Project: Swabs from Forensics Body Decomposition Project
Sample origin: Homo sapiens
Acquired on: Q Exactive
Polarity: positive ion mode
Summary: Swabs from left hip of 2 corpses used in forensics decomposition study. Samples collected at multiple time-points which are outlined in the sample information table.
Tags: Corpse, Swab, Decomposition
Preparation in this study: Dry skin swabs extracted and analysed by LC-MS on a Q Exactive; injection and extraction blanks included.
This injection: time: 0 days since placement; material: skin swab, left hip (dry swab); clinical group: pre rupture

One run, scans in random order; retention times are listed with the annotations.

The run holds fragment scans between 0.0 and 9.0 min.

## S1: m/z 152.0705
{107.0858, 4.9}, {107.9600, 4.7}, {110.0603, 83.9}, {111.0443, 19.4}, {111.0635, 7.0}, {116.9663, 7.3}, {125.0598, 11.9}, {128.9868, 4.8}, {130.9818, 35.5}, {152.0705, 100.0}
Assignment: Ion C8H10NO2+, likely [M+H]+ of C8H9NO2; structure open. Elutes at 0.8 min.
Assigned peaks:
- 152.0705 precursor
- 125.0598 C7H9O2+ (loss of HCN)
- 111.0443 C6H7O2+ (loss of C2H3N)
- 110.0603 C6H8NO+ (loss of C2H2O)
Possible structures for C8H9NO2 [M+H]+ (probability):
- Acetaminophen, CC(=O)Nc1ccc(O)cc1, p=0.25
- N-[(E)-2-(furan-3-yl)ethenyl]acetamide, CC(=O)NC=Cc1ccoc1, p=0.11
- 3-Acetamidophenol, CC(=O)Nc1cccc(O)c1, p=0.10
- not listed, p=0.54

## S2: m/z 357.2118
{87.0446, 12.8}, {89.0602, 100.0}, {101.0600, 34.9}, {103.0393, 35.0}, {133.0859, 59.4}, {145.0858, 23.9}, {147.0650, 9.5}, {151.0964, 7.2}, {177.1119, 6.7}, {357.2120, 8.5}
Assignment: Ion C15H33O9+, likely [M+H]+ of C15H32O9; structure open. Class: Glycerolipids. Elutes at 1.6 min.
Assigned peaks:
- 357.2120 precursor
- 151.0964 C6H15O4+
- 147.0650 C6H11O4+
- 145.0858 C7H13O3+
- 103.0393 C4H7O3+
- 101.0600 C5H9O2+
- 89.0602 C4H9O2+
- 87.0446 C4H7O2+
Possible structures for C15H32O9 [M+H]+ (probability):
- 1,3-bis[2-[2-(2-hydroxyethoxy)ethoxy]ethoxy]propan-2-ol, OCCOCCOCCOCC(O)COCCOCCOCCO, p=0.10
- OCCOCCOCCOCCOCC(O)COCCOCCO (in silico), p=0.07
- not listed, p=0.83

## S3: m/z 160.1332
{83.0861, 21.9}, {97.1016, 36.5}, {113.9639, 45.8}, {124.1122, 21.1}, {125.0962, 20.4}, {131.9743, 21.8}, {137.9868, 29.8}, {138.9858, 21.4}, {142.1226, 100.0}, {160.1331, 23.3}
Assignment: Composition C8H18NO2+; not identified further. Class: Fatty Acyls. Elutes at 1.1 min.
Assigned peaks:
- 160.1331 precursor
- 142.1226 C8H16NO+ (loss of H2O)
- 125.0962 C8H13O+ (loss of H2O + NH3)
- 124.1122 C8H14N+ (loss of 2 H2O)
- 97.1016 C7H13+ (loss of CH5NO2)
- 83.0861 C6H11+ (loss of C2H7NO2)

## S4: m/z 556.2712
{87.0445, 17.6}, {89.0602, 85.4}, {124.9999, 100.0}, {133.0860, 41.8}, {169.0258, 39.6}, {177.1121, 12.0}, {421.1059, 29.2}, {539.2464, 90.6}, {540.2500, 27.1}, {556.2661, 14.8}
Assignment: Ion C20H47NO14P+, likely [M+NH4]+ of C20H43O14P; structure open. Class: Organic phosphoric acids and derivatives. Elutes at 1.9 min.
Assigned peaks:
- 539.2464 C20H44O14P+ (loss of NH3)
- 169.0258 C4H10O5P+
- 124.9999 C2H6O4P+
- 89.0602 C4H9O2+
- 87.0445 C4H7O2+
Possible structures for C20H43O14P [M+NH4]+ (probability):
- O=P(O)(O)OCCOCCOCCOCCOCCOCCOCCOCCOCCOCCO (in silico), p=0.14
- O=P(O)(OCCOCCOCCOCCOCCO)OCCOCCOCCOCCOCCO (in silico), p=0.05
- not listed, p=0.81

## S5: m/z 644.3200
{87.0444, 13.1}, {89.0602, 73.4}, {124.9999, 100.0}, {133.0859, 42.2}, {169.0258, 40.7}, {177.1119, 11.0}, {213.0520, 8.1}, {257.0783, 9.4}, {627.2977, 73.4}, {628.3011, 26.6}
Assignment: Ion C24H55NO16P+, likely [M+NH4]+ of C24H51O16P; structure open. Class: Organic phosphoric acids and derivatives. Elutes at 2.1 min.
Assigned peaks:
- 627.2977 C24H52O16P+ (loss of NH3)
- 257.0783 C8H18O7P+
- 213.0520 C6H14O6P+
- 169.0258 C4H10O5P+
- 124.9999 C2H6O4P+
- 89.0602 C4H9O2+
- 87.0444 C4H7O2+
Possible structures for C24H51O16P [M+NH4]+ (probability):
- O=P(O)(O)OCCOCCOCCOCCOCCOCCOCCOCCOCCOCCOCCOCCO (in silico), p=0.06
- O=P(O)(OCCOCCOCCOCCOCCOCCO)OCCOCCOCCOCCOCCOCCO (in silico), p=0.04
- not listed, p=0.90

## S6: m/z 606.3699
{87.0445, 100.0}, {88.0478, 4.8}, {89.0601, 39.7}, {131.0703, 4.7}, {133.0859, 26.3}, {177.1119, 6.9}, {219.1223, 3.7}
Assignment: Ion C26H56NO14+, likely [M+NH4]+ of C26H52O14; structure open. Class: Carboxylic acids and derivatives. Elutes at 2.8 min.
Assigned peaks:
- 131.0703 C6H11O3+
- 89.0601 C4H9O2+
- 87.0445 C4H7O2+
Possible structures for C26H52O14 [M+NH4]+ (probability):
- CC(=O)OCCOCCOCCOCCOCCOCCOCCOCCOCCOCCOCCOCCO (in silico), p=0.23
- not listed, p=0.77

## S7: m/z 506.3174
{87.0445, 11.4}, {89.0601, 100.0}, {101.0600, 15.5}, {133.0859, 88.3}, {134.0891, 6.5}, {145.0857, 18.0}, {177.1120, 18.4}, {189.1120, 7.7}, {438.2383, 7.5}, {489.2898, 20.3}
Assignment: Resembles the [M+NH4]+ spectrum of undecaethylene glycol (OCCOCCOCCOCCOCCOCCOCCOCCOCCOCCOCCO, m/z 520.3328); the precursor differs by -CH2. Ion C21H48NO12+, neutral C21H44O12. The scaffold is a hypothesis. Elutes at 2.1 min.
Assigned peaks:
- 489.2898 C21H45O12+ (loss of NH3)
- 89.0601 C4H9O2+
- 87.0445 C4H7O2+

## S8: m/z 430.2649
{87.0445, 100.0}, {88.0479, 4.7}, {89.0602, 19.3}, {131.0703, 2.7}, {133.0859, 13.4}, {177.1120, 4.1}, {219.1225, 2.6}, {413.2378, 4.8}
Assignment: Ion C18H40NO10+, likely [M+NH4]+ of C18H36O10; structure open. Elutes at 2.4 min.
Assigned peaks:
- 413.2378 C18H37O10+ (loss of NH3)
- 89.0602 C4H9O2+
- 87.0445 C4H7O2+
Possible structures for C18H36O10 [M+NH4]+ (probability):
- CC(=O)OCCOCCOCCOCCOCCOCCOCCOCCO (in silico), p=0.19
- OCCOCCOCCOC=COCCOCCOCCOCCOCCO, p=0.04
- not listed, p=0.77

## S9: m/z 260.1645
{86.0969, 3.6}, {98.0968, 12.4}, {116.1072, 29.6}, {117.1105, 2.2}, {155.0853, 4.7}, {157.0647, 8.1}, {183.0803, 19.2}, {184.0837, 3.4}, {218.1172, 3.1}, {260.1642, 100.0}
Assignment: Ion C16H22NO2+, likely [M+H]+ of C16H21NO2; structure open. Class: Naphthalenes. Elutes at 3.1 min.
Assigned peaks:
- 260.1642 precursor
- 218.1172 C13H16NO2+ (loss of C3H6)
- 183.0803 C13H11O+ (loss of C3H11NO)
- 157.0647 C11H9O+
- 155.0853 C12H11+
- 116.1072 C6H14NO+
- 98.0968 C6H12N+
- 86.0969 C5H12N+

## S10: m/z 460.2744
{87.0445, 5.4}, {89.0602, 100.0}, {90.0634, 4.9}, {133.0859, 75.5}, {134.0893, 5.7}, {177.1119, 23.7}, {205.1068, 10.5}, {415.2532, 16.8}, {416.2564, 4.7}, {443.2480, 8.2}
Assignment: Ion C19H42NO11+, likely [M+NH4]+ of C19H38O11; structure open. Class: Carboxylic acids and derivatives. Elutes at 2.4 min.
Assigned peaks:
- 443.2480 C19H39O11+ (loss of NH3)
- 415.2532 C18H39O10+ (loss of CH3NO)
- 205.1068 C9H17O5+
- 89.0602 C4H9O2+
- 87.0445 C4H7O2+
Possible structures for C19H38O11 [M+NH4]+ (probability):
- O=COCCOCCOCCOCCOCCOCCOCCOCCOCCO (in silico), p=0.18
- O=C(O)CCOCCOCCOCCOCCOCCOCCOCCOCCO, p=0.12
- not listed, p=0.70

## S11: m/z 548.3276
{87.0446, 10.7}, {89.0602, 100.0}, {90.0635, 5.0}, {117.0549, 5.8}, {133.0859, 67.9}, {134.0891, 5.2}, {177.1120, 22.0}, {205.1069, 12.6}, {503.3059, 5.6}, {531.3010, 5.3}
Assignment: Ion C23H50NO13+, likely [M+NH4]+ of C23H46O13; structure open. Class: Carboxylic acids and derivatives. Elutes at 2.6 min.
Assigned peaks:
- 531.3010 C23H47O13+ (loss of NH3)
- 503.3059 C22H47O12+ (loss of CH3NO)
- 205.1069 C9H17O5+
- 117.0549 C5H9O3+
- 89.0602 C4H9O2+
- 87.0446 C4H7O2+
Possible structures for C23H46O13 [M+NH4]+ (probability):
- O=C(O)CCOCCOCCOCCOCCOCCOCCOCCOCCOCCOCCO, p=0.20
- COC(=O)COCCOCCOCCOCCOCCOCCOCCOCCOCCOCCO, p=0.12
- O=COCCOCCOCCOCCOCCOCCOCCOCCOCCOCCOCCO (in silico), p=0.11
- not listed, p=0.57

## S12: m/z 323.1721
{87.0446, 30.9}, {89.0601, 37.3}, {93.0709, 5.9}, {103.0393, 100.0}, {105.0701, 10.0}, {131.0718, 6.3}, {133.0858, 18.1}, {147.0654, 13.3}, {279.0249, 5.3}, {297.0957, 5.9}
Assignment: Composition C14H27O8+; not identified further. Elutes at 1.8 min.
Assigned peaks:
- 147.0654 C6H11O4+
- 105.0701 C8H9+
- 103.0393 C4H7O3+
- 93.0709 C7H9+
- 89.0601 C4H9O2+
- 87.0446 C4H7O2+
Possible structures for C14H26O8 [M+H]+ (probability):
- 1,4,7,10,13,16,19-heptaoxacyclohenicosan-2-one, O=C1COCCOCCOCCOCCOCCOCCO1, p=0.43
- not listed, p=0.57

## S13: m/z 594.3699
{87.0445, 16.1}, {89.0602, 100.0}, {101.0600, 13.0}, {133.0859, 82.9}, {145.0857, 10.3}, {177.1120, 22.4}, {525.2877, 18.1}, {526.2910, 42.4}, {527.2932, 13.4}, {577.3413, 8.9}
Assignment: Ion C25H56NO14+, likely [M+NH4]+ of C25H52O14; structure open. Class: Glycerolipids. Elutes at 2.3 min.
Assigned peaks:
- 577.3413 C25H53O14+ (loss of NH3)
- 145.0857 C7H13O3+
- 101.0600 C5H9O2+
- 89.0602 C4H9O2+
- 87.0445 C4H7O2+
Possible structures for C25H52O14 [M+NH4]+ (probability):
- OCCOCCOCCOCCOCCOCCOCC(O)COCCOCCOCCOCCOCCO (in silico), p=0.08
- COC(O)COCCOCCOCCOCCOCCOCCOCCOCCOCCOCCOCCO, p=0.07
- OCCOCCOCCOCCOCCOCCOCCOCCOCCOCCOCCOCC(O)CO (in silico), p=0.04
- not listed, p=0.81

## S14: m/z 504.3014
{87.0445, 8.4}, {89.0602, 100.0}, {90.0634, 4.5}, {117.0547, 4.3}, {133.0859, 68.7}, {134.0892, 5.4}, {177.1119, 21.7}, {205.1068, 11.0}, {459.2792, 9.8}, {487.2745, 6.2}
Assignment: Ion C21H46NO12+, likely [M+NH4]+ of C21H42O12; structure open. Class: Carboxylic acids and derivatives. Elutes at 2.5 min.
Assigned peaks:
- 487.2745 C21H43O12+ (loss of NH3)
- 459.2792 C20H43O11+ (loss of CH3NO)
- 205.1068 C9H17O5+
- 117.0547 C5H9O3+
- 89.0602 C4H9O2+
- 87.0445 C4H7O2+
Possible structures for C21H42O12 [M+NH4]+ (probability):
- O=C(O)CCOCCOCCOCCOCCOCCOCCOCCOCCOCCO, p=0.15
- COC(=O)COCCOCCOCCOCCOCCOCCOCCOCCOCCO, p=0.07
- not listed, p=0.78

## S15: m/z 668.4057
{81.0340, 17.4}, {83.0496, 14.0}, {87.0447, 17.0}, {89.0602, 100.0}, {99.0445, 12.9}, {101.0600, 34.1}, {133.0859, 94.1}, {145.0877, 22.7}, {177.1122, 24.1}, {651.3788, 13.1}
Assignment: Ion C28H62NO16+, likely [M+NH4]+ of C28H58O16; structure open. Elutes at 2.3 min.
Assigned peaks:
- 651.3788 C28H59O16+ (loss of NH3)
- 101.0600 C5H9O2+
- 99.0445 C5H7O2+
- 89.0602 C4H9O2+
- 87.0447 C4H7O2+
- 83.0496 C5H7O+
- 81.0340 C5H5O+

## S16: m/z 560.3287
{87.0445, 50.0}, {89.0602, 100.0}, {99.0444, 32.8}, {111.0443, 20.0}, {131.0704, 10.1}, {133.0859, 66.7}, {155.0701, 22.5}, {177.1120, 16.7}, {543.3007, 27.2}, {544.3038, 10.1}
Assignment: Ion C24H50NO13+, likely [M+NH4]+ of C24H46O13; structure open. Elutes at 2.3 min.
Assigned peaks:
- 543.3007 C24H47O13+ (loss of NH3)
- 155.0701 C8H11O3+
- 131.0704 C6H11O3+
- 111.0443 C6H7O2+
- 99.0444 C5H7O2+
- 89.0602 C4H9O2+
- 87.0445 C4H7O2+

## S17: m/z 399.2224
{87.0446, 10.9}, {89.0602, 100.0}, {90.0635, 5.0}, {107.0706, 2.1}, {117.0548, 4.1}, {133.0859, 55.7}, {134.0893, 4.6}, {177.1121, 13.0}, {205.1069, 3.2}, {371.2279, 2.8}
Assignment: Ion C17H35O10+, likely [M+H]+ of C17H34O10; structure open. Elutes at 2.3 min.
Assigned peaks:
- 117.0548 C5H9O3+
- 89.0602 C4H9O2+
- 87.0446 C4H7O2+
Possible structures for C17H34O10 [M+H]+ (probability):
- O=COCCOCCOCCOCCOCCOCCOCCOCCO (in silico), p=0.18
- O=C(O)CCOCCOCCOCCOCCOCCOCCOCCO, p=0.09
- not listed, p=0.73

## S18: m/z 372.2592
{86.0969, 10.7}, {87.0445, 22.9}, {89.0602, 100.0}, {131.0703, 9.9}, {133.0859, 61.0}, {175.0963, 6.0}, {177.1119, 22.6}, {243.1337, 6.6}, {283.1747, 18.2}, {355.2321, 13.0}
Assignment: Ion C16H38NO8+, likely [M+NH4]+ of C16H34O8; structure open. Class: Organooxygen compounds. Elutes at 2.3 min.
Assigned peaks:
- 355.2321 C16H35O8+ (loss of NH3)
- 283.1747 C12H27O7+ (loss of C4H11NO)
- 175.0963 C8H15O4+
- 131.0703 C6H11O3+
- 89.0602 C4H9O2+
- 87.0445 C4H7O2+

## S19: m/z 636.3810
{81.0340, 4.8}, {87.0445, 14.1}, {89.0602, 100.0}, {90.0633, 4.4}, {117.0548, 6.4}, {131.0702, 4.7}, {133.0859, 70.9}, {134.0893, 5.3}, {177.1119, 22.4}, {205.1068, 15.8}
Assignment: Ion C27H58NO15+, likely [M+NH4]+ of C27H54O15; structure open. Class: Carboxylic acids and derivatives. Elutes at 2.7 min.
Assigned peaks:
- 205.1068 C9H17O5+
- 131.0702 C6H11O3+
- 117.0548 C5H9O3+
- 89.0602 C4H9O2+
- 87.0445 C4H7O2+
- 81.0340 C5H5O+
Possible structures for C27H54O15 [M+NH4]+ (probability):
- O=C(O)CCOCCOCCOCCOCCOCCOCCOCCOCCOCCOCCOCCOCCO, p=0.18
- COC(=O)COCCOCCOCCOCCOCCOCCOCCOCCOCCOCCOCCOCCO, p=0.13
- O=COCCOCCOCCOCCOCCOCCOCCOCCOCCOCCOCCOCCOCCO (in silico), p=0.05
- not listed, p=0.64

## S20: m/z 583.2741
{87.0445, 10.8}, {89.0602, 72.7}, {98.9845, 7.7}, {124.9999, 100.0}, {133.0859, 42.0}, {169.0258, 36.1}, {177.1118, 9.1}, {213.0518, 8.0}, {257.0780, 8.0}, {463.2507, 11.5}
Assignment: Ion C22H48O15P+, likely [M+H]+ of C22H47O15P; structure open. Class: Organic phosphoric acids and derivatives. Elutes at 2.0 min.
Assigned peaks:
- 257.0780 C8H18O7P+
- 213.0518 C6H14O6P+
- 169.0258 C4H10O5P+
- 124.9999 C2H6O4P+
- 98.9845 H4O4P+
- 89.0602 C4H9O2+
- 87.0445 C4H7O2+
Possible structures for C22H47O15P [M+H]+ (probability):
- O=P(O)(O)OCCOCCOCCOCCOCCOCCOCCOCCOCCOCCOCCO (in silico), p=0.20
- not listed, p=0.80

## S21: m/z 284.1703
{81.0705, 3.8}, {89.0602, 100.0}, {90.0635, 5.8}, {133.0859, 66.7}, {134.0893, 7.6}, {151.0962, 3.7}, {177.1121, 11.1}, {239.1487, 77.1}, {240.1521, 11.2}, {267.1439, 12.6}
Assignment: Ion C11H26NO7+, likely [M+NH4]+ of C11H22O7; structure open. Elutes at 1.7 min.
Assigned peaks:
- 267.1439 C11H23O7+ (loss of NH3)
- 239.1487 C10H23O6+ (loss of CH3NO)
- 89.0602 C4H9O2+
Possible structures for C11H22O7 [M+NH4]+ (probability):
- O=COCCOCCOCCOCCOCCO (in silico), p=0.21
- not listed, p=0.79

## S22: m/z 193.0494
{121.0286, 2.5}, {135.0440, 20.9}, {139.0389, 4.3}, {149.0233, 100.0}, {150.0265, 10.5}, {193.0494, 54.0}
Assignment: Composition C10H9O4+; not identified further. Elutes at 2.4 min.
Assigned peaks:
- 193.0494 precursor
- 149.0233 C8H5O3+ (loss of C2H4O)
- 139.0389 C7H7O3+ (loss of C3H2O)
- 135.0440 C8H7O2+ (loss of C2H2O2)

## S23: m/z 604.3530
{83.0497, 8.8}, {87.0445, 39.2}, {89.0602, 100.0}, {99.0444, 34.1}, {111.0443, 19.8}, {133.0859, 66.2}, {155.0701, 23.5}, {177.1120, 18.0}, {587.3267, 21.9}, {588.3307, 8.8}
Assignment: Ion C26H54NO14+, likely [M+NH4]+ of C26H50O14; structure open. Elutes at 2.4 min.
Assigned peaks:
- 587.3267 C26H51O14+ (loss of NH3)
- 155.0701 C8H11O3+
- 111.0443 C6H7O2+
- 99.0444 C5H7O2+
- 89.0602 C4H9O2+
- 87.0445 C4H7O2+
- 83.0497 C5H7O+

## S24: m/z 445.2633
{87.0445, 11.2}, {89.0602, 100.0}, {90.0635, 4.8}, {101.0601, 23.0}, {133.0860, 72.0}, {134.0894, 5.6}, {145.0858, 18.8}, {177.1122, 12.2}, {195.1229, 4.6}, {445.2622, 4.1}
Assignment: Ion C19H41O11+, likely [M+H]+ of C19H40O11; structure open. Class: Glycerolipids. Elutes at 2.0 min.
Assigned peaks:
- 445.2622 precursor
- 195.1229 C8H19O5+
- 145.0858 C7H13O3+
- 101.0601 C5H9O2+
- 89.0602 C4H9O2+
- 87.0445 C4H7O2+

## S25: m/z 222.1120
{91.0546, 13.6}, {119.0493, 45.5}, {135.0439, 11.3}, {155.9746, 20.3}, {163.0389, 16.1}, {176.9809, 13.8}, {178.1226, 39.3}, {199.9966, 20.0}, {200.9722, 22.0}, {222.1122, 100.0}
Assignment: Composition C12H16NO3+; not identified further. Elutes at 1.4 min.
Assigned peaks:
- 222.1122 precursor
- 178.1226 C11H16NO+ (loss of CO2)
- 163.0389 C9H7O3+ (loss of C3H9N)
- 135.0439 C8H7O2+ (loss of C4H9NO)
- 119.0493 C8H7O+
- 91.0546 C7H7+

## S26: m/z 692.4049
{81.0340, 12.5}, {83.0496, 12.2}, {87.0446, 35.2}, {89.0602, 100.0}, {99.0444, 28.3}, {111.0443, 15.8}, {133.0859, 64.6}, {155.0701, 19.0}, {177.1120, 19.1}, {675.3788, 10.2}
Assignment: Ion C30H62NO16+, likely [M+NH4]+ of C30H58O16; structure open. Elutes at 2.5 min.
Assigned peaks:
- 675.3788 C30H59O16+ (loss of NH3)
- 155.0701 C8H11O3+
- 111.0443 C6H7O2+
- 99.0444 C5H7O2+
- 89.0602 C4H9O2+
- 87.0446 C4H7O2+
- 83.0496 C5H7O+
- 81.0340 C5H5O+

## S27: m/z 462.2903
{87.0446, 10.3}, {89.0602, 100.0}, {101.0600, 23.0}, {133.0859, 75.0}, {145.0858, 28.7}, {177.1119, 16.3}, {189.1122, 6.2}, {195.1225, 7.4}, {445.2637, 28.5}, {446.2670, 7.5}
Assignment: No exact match. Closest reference: undecaethylene glycol, OCCOCCOCCOCCOCCOCCOCCOCCOCCOCCOCCO ([M+NH4]+ 520.3328), shifted by -58.0419 (-C3H6O). Formula C19H40O11, [M+NH4]+. The scaffold is a hypothesis. Elutes at 2.0 min.
Assigned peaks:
- 445.2637 C19H41O11+ (loss of NH3)
- 89.0602 C4H9O2+
- 87.0446 C4H7O2+

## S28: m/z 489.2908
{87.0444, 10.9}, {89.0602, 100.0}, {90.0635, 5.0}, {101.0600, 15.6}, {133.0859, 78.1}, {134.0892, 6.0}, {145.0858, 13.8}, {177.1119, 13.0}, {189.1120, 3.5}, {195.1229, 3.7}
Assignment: Composition C21H45O12+; not identified further. Elutes at 2.1 min.
Assigned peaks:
- 145.0858 C7H13O3+
- 101.0600 C5H9O2+
- 89.0602 C4H9O2+
- 87.0444 C4H7O2+

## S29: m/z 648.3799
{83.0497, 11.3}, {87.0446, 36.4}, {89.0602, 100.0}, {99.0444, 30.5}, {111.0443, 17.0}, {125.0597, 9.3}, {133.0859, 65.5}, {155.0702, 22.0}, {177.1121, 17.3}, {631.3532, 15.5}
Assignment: Ion C28H58NO15+, likely [M+NH4]+ of C28H54O15; structure open. Elutes at 2.4 min.
Assigned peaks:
- 631.3532 C28H55O15+ (loss of NH3)
- 155.0702 C8H11O3+
- 125.0597 C7H9O2+
- 111.0443 C6H7O2+
- 99.0444 C5H7O2+
- 89.0602 C4H9O2+
- 87.0446 C4H7O2+
- 83.0497 C5H7O+
Possible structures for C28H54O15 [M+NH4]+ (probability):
- OCCOCCOCCOCCOCCOCCOC1COC2C(OCCOCCOCCOCCOCCO)COC12 (in silico), p=0.14
- not listed, p=0.86

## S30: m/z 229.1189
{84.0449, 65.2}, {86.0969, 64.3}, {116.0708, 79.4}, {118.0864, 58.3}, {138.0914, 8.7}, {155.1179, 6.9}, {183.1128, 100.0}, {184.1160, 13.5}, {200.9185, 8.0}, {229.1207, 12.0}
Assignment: [M+H]+ of C10H16N2O4. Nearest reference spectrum Pyroglutamylvaline, CC(C)C(NC(=O)C1CCC(=O)N1)C(=O)O; the fit is partial, so an isomer is as likely. Elutes at 1.0 min.
Assigned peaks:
- 229.1207 precursor
- 183.1128 C9H15N2O2+ (loss of CH2O2)
- 155.1179 C8H15N2O+ (loss of C2H2O3)
- 138.0914 C8H12NO+ (loss of C2H5NO3)
- 118.0864 C5H12NO2+
- 116.0708 C5H10NO2+
- 86.0969 C5H12N+
- 84.0449 C4H6NO+

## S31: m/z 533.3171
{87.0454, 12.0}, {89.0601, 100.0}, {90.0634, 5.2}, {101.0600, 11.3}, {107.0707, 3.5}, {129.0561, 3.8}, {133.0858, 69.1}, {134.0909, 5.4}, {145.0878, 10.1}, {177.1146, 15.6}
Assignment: Composition C23H49O13+; not identified further. This ion alone may not settle the call. Elutes at 2.2 min.
Assigned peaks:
- 101.0600 C5H9O2+
- 89.0601 C4H9O2+

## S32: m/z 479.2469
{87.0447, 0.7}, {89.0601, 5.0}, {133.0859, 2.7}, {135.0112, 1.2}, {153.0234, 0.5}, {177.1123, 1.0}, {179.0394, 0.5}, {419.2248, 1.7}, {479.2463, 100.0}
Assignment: Ion C20H40NaO11+, likely [M+Na]+ of C20H40O11; structure open. Class: Organooxygen compounds. This ion alone may not settle the call. Elutes at 2.5 min.
Assigned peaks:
- 479.2463 precursor
- 419.2248 C18H36NaO9+ (loss of C2H4O2)
- 89.0601 C4H9O2+
- 87.0447 C4H7O2+

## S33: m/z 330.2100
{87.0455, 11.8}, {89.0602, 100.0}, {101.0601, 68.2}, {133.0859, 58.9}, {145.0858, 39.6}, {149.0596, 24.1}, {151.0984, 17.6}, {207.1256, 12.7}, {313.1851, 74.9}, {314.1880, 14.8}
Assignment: Ion C13H32NO8+, likely [M+NH4]+ of C13H28O8; structure open. Class: Glycerolipids. Elutes at 1.2 min.
Assigned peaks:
- 313.1851 C13H29O8+ (loss of NH3)
- 149.0596 C9H9O2+
- 145.0858 C7H13O3+
- 101.0601 C5H9O2+
- 89.0602 C4H9O2+
Possible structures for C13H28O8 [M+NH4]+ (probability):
- OCCOCCOCCOCC(O)COCCOCCO (in silico), p=0.07
- OCCOCCOCCOCCOCC(O)COCCO (in silico), p=0.04
- pentaerythritol ethoxylate (3/4 EO/OH), OCCOCC(COCCO)(COCCO)COCCO, p=0.03
- not listed, p=0.86

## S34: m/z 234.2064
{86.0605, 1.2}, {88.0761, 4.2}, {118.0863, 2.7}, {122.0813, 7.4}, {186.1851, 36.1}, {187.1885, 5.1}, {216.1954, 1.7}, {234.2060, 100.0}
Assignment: Composition C12H28NO3+; not identified further. Elutes at 3.0 min.
Assigned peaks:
- 234.2060 precursor
- 216.1954 C12H26NO2+ (loss of H2O)
- 186.1851 C11H24NO+ (loss of CH4O2)
- 122.0813 C4H12NO3+
- 118.0863 C5H12NO2+
- 88.0761 C4H10NO+

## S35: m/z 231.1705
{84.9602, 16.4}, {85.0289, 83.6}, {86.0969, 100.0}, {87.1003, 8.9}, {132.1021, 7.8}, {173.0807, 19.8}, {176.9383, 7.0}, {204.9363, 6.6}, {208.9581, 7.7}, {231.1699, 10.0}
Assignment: Ion C11H23N2O3+, likely [M+H]+ of C11H22N2O3; structure open. Class: Carboxylic acids and derivatives. Elutes at 0.8 min.
Assigned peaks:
- 231.1699 precursor
- 132.1021 C6H14NO2+ (loss of C5H9NO)
- 86.0969 C5H12N+
- 85.0289 C4H5O2+
